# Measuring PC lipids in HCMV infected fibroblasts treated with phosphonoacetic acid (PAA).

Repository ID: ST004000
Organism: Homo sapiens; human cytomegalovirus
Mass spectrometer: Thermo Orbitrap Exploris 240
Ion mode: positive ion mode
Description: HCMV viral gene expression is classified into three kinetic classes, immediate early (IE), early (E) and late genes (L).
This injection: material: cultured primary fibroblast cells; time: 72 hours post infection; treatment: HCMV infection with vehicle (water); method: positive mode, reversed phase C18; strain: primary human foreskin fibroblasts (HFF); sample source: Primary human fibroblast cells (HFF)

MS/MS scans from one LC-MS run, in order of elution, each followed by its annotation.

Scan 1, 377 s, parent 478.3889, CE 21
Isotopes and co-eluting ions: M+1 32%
**+++ 50-100%** 88.112 [C5H14N+]
**+ 0-10%** 478.388 [C29H52NO4+ (precursor)]	391.285	275.221	231.197	89.984	79.109	77.901	71.086 [C5H11+]	60.081 [C3H10N+]
Which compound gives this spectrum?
Tentative composition C29H52NO4+.

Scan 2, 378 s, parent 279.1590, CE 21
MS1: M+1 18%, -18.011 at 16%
**+++ 50-100%** 149.023 [C8H5O3+]
**++ 10-50%** 167.034 [C8H7O4+]
**+ 0-10%** 279.159 [C16H23O4+ (precursor)]	191.070	71.086 [C5H11+]	59.049	57.070 [C4H9+]
Identity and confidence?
Ion formula C16H23O4+; adduct and structure open.

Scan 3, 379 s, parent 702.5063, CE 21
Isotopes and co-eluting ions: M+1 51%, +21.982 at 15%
**+++ 50-100%** 702.506 [C38H73NO8P+ (precursor)]	184.073 [C5H15NO4P+]
**+ 0-10%** 639.091	445.188	318.351	306.866	242.868	239.052	145.916	96.009
What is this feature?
Lipid: PC 30:2 (C38H72NO8P, [M+H]+).

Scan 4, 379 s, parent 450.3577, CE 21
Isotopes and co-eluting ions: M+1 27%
**+++ 50-100%** 60.081 [C3H10N+]
**++ 10-50%** 450.357 [C27H48NO4+ (precursor)]
**+ 0-10%** 391.285 [C24H39O4+]	381.773	167.034	149.023 [C8H5O3+]	80.972	71.086	57.070
Which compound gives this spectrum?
Ion formula C27H48NO4+; adduct and structure open.

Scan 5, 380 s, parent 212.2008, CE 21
**+++ 50-100%** 212.201 [C13H26NO+ (precursor)]
**++ 10-50%** 140.143 [C9H18N+]
**+ 0-10%** 170.154 [C10H20NO+]	154.159 [C10H20N+]	152.143 [C10H18N+]	141.126 [C9H17O+]	120.994	112.112 [C7H14N+]	111.020	100.112 [C6H14N+]	86.096 [C5H12N+]	83.085 [C6H11+]	72.081 [C4H10N+]	58.065 [C3H8N+]
Which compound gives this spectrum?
Ion formula C13H26NO+; adduct and structure open.

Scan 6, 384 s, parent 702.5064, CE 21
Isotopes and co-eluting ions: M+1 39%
**+++ 50-100%** 184.073 [C5H15NO4P+]
**++ 10-50%** 185.077
**+ 0-10%** 702.505 [C38H73NO8P+ (precursor)]	508.653	220.131	218.137	202.090	157.198	154.060	148.837	139.023	134.994	131.993	86.097
Best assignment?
[M+H]+ of PC 30:2, C38H72NO8P (rule-based lipid annotation).

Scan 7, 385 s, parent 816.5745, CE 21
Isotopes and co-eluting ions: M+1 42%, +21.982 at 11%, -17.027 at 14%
**+++ 50-100%** 816.577 [C44H83NO10P+ (precursor)]	631.564 [C41H75O4+]	363.291	339.289 [C21H39O3+]	184.074
**++ 10-50%** 698.593 [C41H80NO7+]	682.497 [C42H69NO4P+]	557.640	414.271	365.300	262.313	247.033	101.128
What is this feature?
phosphatidylserine; PS 38:2; C44H82NO10P; [M+H]+. Only the total of carbons and double bonds is known.

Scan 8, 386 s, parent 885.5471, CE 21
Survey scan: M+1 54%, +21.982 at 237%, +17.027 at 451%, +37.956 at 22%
**+++ 50-100%** 625.518
**++ 10-50%** 339.289 [C21H39O3+]
**+ 0-10%** 626.522	581.308	393.298	283.019	269.226	265.253	203.179	203.085	147.117	119.085	95.086	93.070
What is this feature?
Ion C47H82O13P+, likely [M+H]+ of C47H81O13P; structure open. Class: Glycerophospholipids.

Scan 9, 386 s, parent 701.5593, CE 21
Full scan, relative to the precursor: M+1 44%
**+++ 50-100%** 701.559 [C39H78N2O6P+ (precursor)]	184.073 [C5H15NO4P+]
**+ 0-10%** 642.417	518.426	146.982	86.096
What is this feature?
Fragments are those of a sphingomyelin. Mass fits SM 34:2;O2, C39H77N2O6P, as [M+H]+. Only the total of carbons and double bonds is known.

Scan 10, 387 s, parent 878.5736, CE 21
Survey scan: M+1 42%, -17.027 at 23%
**+++ 50-100%** 601.519 [C39H69O4+]
**++ 10-50%** 860.606	820.514	793.496	536.504 [C34H66NO3+]	518.493 [C34H64NO2+]	339.290 [C21H39O3+]	286.991 [C9H5NO10+•]	102.128
**+ 0-10%** 819.513	602.524	316.250	108.046	103.131
Best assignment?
Ion formula C45H85NO13P+; adduct and structure open.

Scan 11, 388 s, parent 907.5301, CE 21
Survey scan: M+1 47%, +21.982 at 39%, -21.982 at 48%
**+++ 50-100%** 649.511	283.019 [C6H13NaO9P+]
**++ 10-50%** 648.505	627.525	285.024	284.022
**+ 0-10%** 723.542 [C42H75O9+]	647.502	626.526	625.521	527.437	339.290 [C21H39O3+]	162.089	126.117
Annotation?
Ion C47H81NaO13P+, likely [M+Na]+ of C47H81O13P; structure open.

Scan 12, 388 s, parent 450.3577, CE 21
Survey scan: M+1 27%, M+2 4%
**+++ 50-100%** 60.081 [C3H10N+]
**++ 10-50%** 450.358 [C27H48NO4+ (precursor)]
**+ 0-10%** 391.285 [C24H39O4+]	203.085	149.023 [C8H5O3+]	71.086
Identity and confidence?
Ion formula C27H48NO4+; adduct and structure open.

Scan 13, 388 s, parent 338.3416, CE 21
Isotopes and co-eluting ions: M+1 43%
**+++ 50-100%** 338.342 [C22H44NO+ (precursor)]
**+ 0-10%** 321.315 [C22H41O+]	303.305 [C22H39+]	265.253 [C18H33O+]	256.263 [C16H34NO+]	135.117 [C10H15+]	111.117 [C8H15+]	109.101 [C8H13+]	97.101 [C7H13+]	95.085 [C7H11+]	83.086 [C6H11+]	81.070 [C6H9+]	69.070 [C5H9+]	57.070 [C4H9+]
Annotation?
Ion formula C22H44NO+; adduct and structure open.

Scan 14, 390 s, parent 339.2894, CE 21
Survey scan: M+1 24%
**+++ 50-100%** 339.290 [C21H39O3+ (precursor)]	83.086 [C6H11+]	81.070 [C6H9+]	70.073	69.070 [C5H9+]
**++ 10-50%** 289.952	266.255	174.867	162.873	95.086 [C7H11+]	94.034	57.070 [C4H9+]	57.033 [C3H5O+]
Best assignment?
Ion formula C21H39O3+; adduct and structure open. Possibly formed in the source.

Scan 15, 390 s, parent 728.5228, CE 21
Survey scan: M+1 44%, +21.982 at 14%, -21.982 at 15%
**+++ 50-100%** 728.522 [C40H75NO8P+ (precursor)]	184.073 [C5H15NO4P+]
**+ 0-10%** 86.096
Identity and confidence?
Lipid PC 32:3 (C40H74NO8P, [M+H]+); chains and positions are not fixed.

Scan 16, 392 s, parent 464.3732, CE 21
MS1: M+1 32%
**+++ 50-100%** 74.096 [C4H12N+]
**+ 0-10%** 464.374 [C28H50NO4+ (precursor)]	391.285	339.347	265.220	256.859	176.784	149.024	57.070
What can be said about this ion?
Tentative composition C28H50NO4+.

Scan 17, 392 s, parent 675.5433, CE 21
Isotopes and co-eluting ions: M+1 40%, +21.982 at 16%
**+++ 50-100%** 184.073 [C5H15NO4P+]
**+ 0-10%** 86.096
What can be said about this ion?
Lipid SM 32:1;O2 (C37H75N2O6P, [M+H]+); chains and positions are not fixed.

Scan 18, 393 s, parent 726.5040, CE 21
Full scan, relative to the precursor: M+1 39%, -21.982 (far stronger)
**+++ 50-100%** 726.503 [C38H74NNaO8P+ (precursor)]
**++ 10-50%** 667.429 [C35H65NaO8P+]	543.438 [C33H60NaO4+]	146.982 [C2H5NaO4P+]
**+ 0-10%** 668.435	544.442	543.484	521.456 [C33H61O4+]	439.220	413.203	203.085 [C16H11+]	184.073	102.128 [C6H16N+]	86.096 [C5H12N+]
Annotation?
Ion formula C38H74NNaO8P+; adduct and structure open.

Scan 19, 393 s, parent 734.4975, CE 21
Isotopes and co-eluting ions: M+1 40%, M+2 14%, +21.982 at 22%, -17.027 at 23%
**+++ 50-100%** 549.487 [C35H65O4+]
**++ 10-50%** 734.497 [C38H73NO10P+ (precursor)]	184.073
**+ 0-10%** 550.492	539.305	324.254	313.272	293.105	239.238	237.221	199.200	177.080	97.101
Annotation?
phosphatidylserine; PS 32:1; C38H72NO10P; [M+H]+.

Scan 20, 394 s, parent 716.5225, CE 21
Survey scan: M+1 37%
**+++ 50-100%** 716.524 [C39H75NO8P+ (precursor)]	184.073 [C5H15NO4P+]
**+ 0-10%** 657.385	628.243	465.690	396.254	318.250	210.031	187.066	179.169	162.956	86.097
Which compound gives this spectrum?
Ion formula C39H75NO8P+; adduct and structure open. Class: Glycerophospholipids.

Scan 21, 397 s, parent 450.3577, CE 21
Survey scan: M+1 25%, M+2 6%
**+++ 50-100%** 60.081 [C3H10N+]
**++ 10-50%** 450.357 [C27H48NO4+ (precursor)]
**+ 0-10%** 391.285 [C24H39O4+]	167.034	149.023 [C8H5O3+]
Annotation?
Ion formula C27H48NO4+; adduct and structure open.

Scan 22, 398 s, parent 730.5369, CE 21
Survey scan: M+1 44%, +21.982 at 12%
**+++ 50-100%** 730.537 [C40H77NO8P+ (precursor)]	184.073 [C5H15NO4P+]
**+ 0-10%** 185.077	86.096
Which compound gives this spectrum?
Ion formula C40H77NO8P+; adduct and structure open.

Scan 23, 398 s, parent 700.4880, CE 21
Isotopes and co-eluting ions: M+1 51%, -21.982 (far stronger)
**+++ 50-100%** 700.488 [C36H72NNaO8P+ (precursor)]	184.073
**++ 10-50%** 641.413 [C33H63NaO8P+]	517.422 [C31H58NaO4+]	495.439	146.982 [C2H5NaO4P+]
**+ 0-10%** 641.470	520.501	508.501	265.272	264.268 [C18H34N+]	148.913	130.078	86.096 [C5H12N+]
What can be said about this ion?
Ion formula C36H72NNaO8P+; adduct and structure open.

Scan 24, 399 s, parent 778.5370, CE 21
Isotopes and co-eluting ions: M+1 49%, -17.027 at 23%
**+++ 50-100%** 778.537 [C44H77NO8P+ (precursor)]	184.073 [C5H15NO4P+]
**+ 0-10%** 691.427	558.416	374.668	203.085 [C16H11+]	201.068	124.916	86.097
Identity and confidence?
Lipid: PC 36:6 (C44H76NO8P, [M+H]+).

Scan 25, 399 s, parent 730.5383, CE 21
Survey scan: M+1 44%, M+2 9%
**+++ 50-100%** 549.488 [C35H65O4+]	184.073 [C5H15NO4P+]
**+ 0-10%** 691.431	593.455	571.472	550.492	547.763	466.737	313.275	164.008	96.868	95.085	88.040	77.971
What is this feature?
[M+H]+ of PC 32:2, C40H76NO8P (rule-based lipid annotation).

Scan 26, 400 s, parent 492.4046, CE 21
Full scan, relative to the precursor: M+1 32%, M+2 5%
**+++ 50-100%** 102.128 [C6H16N+]
**+ 0-10%** 492.404 [C30H54NO4+ (precursor)]	428.156	251.210	203.085	85.101 [C6H13+]
What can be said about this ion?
Tentative composition C30H54NO4+.

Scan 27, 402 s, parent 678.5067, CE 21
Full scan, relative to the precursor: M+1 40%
**+++ 50-100%** 678.506 [C36H73NO8P+ (precursor)]	184.073 [C5H15NO4P+]
**+ 0-10%** 203.085	185.076	142.159	86.096
Best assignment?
Lipid: PC 28:0 (C36H72NO8P, [M+H]+).

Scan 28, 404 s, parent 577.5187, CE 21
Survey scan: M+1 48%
**+++ 50-100%** 577.518 [C37H69O4+ (precursor)]
**+ 0-10%** 265.253 [C18H33O+]	239.237 [C16H31O+]	123.117 [C9H15+]	121.101 [C9H13+]	109.101 [C8H13+]	97.101 [C7H13+]	95.085 [C7H11+]	85.101 [C6H13+]	83.086 [C6H11+]	81.070 [C6H9+]	71.085 [C5H11+]	69.070 [C5H9+]	67.054 [C5H7+]
Best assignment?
Ion formula C37H69O4+; adduct and structure open.

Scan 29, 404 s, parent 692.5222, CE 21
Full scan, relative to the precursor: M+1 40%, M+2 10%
**+++ 50-100%** 184.073 [C5H15NO4P+]
**++ 10-50%** 186.077	185.077
**+ 0-10%** 570.458	560.407	358.165	262.253	160.096	150.901	146.982	146.956	121.881
Identity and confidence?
Ion C37H75NO8P+, likely [M+H]+ of C37H74NO8P; structure open.

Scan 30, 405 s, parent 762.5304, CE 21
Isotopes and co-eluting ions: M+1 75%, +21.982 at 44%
**+++ 50-100%** 577.519 [C37H69O4+]
**++ 10-50%** 762.523 [C40H77NO10P+ (precursor)]	621.487
**+ 0-10%** 622.489	578.522	352.284	339.289	265.252	239.237	184.073	109.101	97.101	95.085	81.070
What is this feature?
Level 3: PS 34:1 | C40H76NO10P | [M+H]+. Sum composition; the individual chains are not resolved.

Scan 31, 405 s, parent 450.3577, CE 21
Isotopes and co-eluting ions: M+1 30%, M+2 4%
**+++ 50-100%** 60.081 [C3H10N+]
**++ 10-50%** 450.358 [C27H48NO4+ (precursor)]
**+ 0-10%** 391.284 [C24H39O4+]	297.031	149.024	71.085	50.988
What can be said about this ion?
Ion formula C27H48NO4+; adduct and structure open.

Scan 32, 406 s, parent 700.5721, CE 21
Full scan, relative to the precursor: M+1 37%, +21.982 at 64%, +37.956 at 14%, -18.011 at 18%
**+++ 50-100%** 682.561 [C40H76NO7+]	264.268 [C18H34N+]
**++ 10-50%** 700.573 [C40H78NO8+ (precursor)]	538.519 [C34H68NO3+]	520.508 [C34H66NO2+]	502.498 [C34H64NO+]	282.279 [C18H36NO+]
**+ 0-10%** 683.564	504.513 [C34H66NO+]	490.498	265.271	256.263	252.268 [C17H34N+]	184.073
What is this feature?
Fragments are those of a hexosylceramide. Mass fits HexCer 18:1;O2/16:0, C40H77NO8, as [M+H]+.

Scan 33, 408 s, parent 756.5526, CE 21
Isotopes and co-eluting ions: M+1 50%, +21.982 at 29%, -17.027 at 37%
**+++ 50-100%** 756.553 [C42H79NO8P+ (precursor)]	184.073 [C5H15NO4P+]
**+ 0-10%** 185.077	86.096
Identity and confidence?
Ion C42H79NO8P+, likely [M+H]+ of C42H78NO8P; structure open.
